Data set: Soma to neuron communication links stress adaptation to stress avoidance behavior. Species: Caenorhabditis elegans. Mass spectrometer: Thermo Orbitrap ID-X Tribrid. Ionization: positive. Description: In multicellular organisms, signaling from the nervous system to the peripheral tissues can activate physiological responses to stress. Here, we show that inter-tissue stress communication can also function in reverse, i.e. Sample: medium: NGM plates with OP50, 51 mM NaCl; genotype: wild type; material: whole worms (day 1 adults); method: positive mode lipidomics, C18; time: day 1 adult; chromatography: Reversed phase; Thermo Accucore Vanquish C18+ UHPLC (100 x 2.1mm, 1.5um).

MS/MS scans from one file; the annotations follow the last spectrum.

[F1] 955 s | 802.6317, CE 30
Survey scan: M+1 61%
strong (>30%): 184.0733 [C5H15NO4P+]
[F2] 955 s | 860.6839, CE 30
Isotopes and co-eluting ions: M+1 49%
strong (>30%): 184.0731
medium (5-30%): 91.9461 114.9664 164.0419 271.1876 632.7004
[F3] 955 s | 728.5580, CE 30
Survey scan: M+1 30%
strong (>30%): 337.2740 [C21H37O3+]
medium (5-30%): 109.1016 [C8H13+] 181.1590 [C12H21O+] 483.6901
[F4] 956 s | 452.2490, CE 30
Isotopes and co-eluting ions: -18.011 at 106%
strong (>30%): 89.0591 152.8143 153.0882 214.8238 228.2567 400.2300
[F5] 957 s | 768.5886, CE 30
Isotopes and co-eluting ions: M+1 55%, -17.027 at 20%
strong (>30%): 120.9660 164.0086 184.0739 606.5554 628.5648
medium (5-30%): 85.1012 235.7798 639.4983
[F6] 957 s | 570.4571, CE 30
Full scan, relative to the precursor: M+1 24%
strong (>30%): 89.0590 [C4H9O2+] 133.0860 [C6H13O3+] 177.1119 [C8H17O4+]
medium (5-30%): 120.9004 315.0601 371.2334 460.2219
[F7] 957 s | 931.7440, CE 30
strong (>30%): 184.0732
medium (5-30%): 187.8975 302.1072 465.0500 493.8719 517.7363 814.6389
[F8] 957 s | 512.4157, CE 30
strong (>30%): 79.9659 89.0597 [C4H9O2+] 133.0861 [C6H13O3+] 177.1144 [C11H15NO+•] 206.1333 287.9023
[F9] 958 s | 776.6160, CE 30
strong (>30%): 184.0732 [C5H15NO4P+]
medium (5-30%): 185.0765 186.0776
weak (<5%): 86.0962
[F10] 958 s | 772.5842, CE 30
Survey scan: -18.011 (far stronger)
strong (>30%): 184.0732 [C5H15NO4P+]
[F11] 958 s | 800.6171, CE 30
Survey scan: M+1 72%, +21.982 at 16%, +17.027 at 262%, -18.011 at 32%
strong (>30%): 184.0730 [C5H15NO4P+]
medium (5-30%): 170.0579 [C4H13NO4P+] 184.0521 631.5652 [C41H75O4+]
weak (<5%): 86.0965 [C5H12N+]
[F12] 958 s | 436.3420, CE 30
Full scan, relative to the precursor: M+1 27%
strong (>30%): 149.0233 [C8H5O3+]
medium (5-30%): 71.0855 [C5H11+] 153.1977 167.0333 [C8H7O4+] 316.1768 327.3121 406.2938 [C24H40NO4+]
[F13] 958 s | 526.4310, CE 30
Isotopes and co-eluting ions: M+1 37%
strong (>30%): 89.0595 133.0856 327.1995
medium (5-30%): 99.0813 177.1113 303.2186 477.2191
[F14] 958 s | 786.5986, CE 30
strong (>30%): 184.0731 [C5H15NO4P+]
[F15] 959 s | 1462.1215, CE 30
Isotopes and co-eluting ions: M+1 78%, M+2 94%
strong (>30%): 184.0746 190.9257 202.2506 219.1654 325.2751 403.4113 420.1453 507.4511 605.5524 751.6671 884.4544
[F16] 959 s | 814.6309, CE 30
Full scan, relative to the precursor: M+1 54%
strong (>30%): 184.0732 [C5H15NO4P+]
[F17] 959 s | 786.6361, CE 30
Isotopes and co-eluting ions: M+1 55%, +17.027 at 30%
strong (>30%): 184.0731 [C5H15NO4P+]
weak (<5%): 250.2524 [C17H32N+]
[F18] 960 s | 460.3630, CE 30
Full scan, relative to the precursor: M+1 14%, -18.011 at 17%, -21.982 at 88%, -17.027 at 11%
strong (>30%): 159.0658 [C7H11O4+] 383.3149 [C23H43O4+]
medium (5-30%): 57.0697 [C4H9+] 88.1116
[F19] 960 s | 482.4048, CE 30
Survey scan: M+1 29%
strong (>30%): 89.0595 133.0860 283.1754 [C12H27O7+]
medium (5-30%): 166.9417 211.8031 239.7323 253.8144
[F20] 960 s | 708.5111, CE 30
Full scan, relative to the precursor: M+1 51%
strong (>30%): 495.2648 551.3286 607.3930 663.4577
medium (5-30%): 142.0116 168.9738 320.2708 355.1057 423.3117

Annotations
F1 (802.6317): Lipid PC 37:1 (C45H88NO8P, [M+H]+); chains and positions are not fixed.
F2 (860.6839): Unassigned.
F3 (728.5580): The ion is C41H79NO7P+. Likely class: Glycerophospholipids.
F4 (452.2490): No confident match or formula.
F5 (768.5886): Unknown.
F6 (570.4571): C29H64NO9+; most likely C29H60O9 as [M+NH4]+. No structure assigned. Likely class: Organooxygen compounds.
Ranked candidates for C29H60O9 [M+NH4]+: 0.26 CCCCCCCCCCCC(C)OCCOCCOCCOCCOCCOCCOCCOCCO; 0.14 CCCCCCCCCCCCCOCCOCCOCCOCCOCCOCCOCCOCCO; 0.04 CCCCCCCCCCC(CC)OCCOCCOCCOCCOCCOCCOCCOCCO (in silico); 0.03 CCCCCCC(CCCCCC)OCCOCCOCCOCCOCCOCCOCCOCCO (in silico); 0.53 none of these
F7 (931.7440): No annotation.
F8 (512.4157): The ion is C26H58NO8+.
F9 (776.6160): C43H87NO8P+; most likely C43H86NO8P as [M+H]+. No structure assigned.
F10 (772.5842): C43H83NO8P+; most likely C43H82NO8P as [M+H]+. No structure assigned.
F11 (800.6171): The ion is C45H87NO8P+. Likely class: Glycerophospholipids.
F12 (436.3420): C26H46NO4+; most likely C26H42O4 as [M+NH4]+. No structure assigned.
Ranked candidates for C26H42O4 [M+NH4]+: 0.11 Dinonyl phthalate, CCCCCCCCCOC(=O)c1ccccc1C(=O)OCCCCCCCCC; 0.05 Octyl decyl phthalate, CCCCCCCCCCOC(=O)c1ccccc1C(=O)OCCCCCCCC; 0.04 1-O-heptyl 2-O-undecyl benzene-1,2-dicarboxylate, CCCCCCCCCCCOC(=O)c1ccccc1C(=O)OCCCCCCC; 0.03 bis(2-ethylheptyl) benzene-1,2-dicarboxylate, CCCCCC(CC)COC(=O)c1ccccc1C(=O)OCC(CC)CCCCC; 0.77 none of these
F13 (526.4310): C27H60NO8+; most likely C27H56O8 as [M+NH4]+. No structure assigned.
Ranked candidates for C27H56O8 [M+NH4]+: 0.19 CCCCCCCCCCCCCOCCOCCOCCOCCOCCOCCOCCO; 0.10 CCCCCCCCCCCC(C)OCCOCCOCCOCCOCCOCCOCCO (in silico); 0.71 none of these
F14 (786.5986): The ion is C44H85NO8P+.
F15 (1462.1215): Unknown.
F16 (814.6309): C46H89NO8P+; most likely C46H88NO8P as [M+H]+. No structure assigned. Likely class: Glycerophospholipids.
F17 (786.6361): The ion is C45H89NO7P+. Likely class: Glycerophospholipids.
F18 (460.3630): The ion is C25H50NO6+.
F19 (482.4048): C25H56NO7+; most likely C25H52O7 as [M+NH4]+. No structure assigned.
Ranked candidates for C25H52O7 [M+NH4]+: 0.30 CCCCCCCCCCCCCOCCOCCOCCOCCOCCOCCO; 0.04 CCCCCCCCCCCC(C)OCCOCCOCCOCCOCCOCCO (in silico); 0.03 CC(C)CCCCCCCCCCOCCOCCOCCOCCOCCOCCO; 0.63 none of these
F20 (708.5111): No confident match or formula.
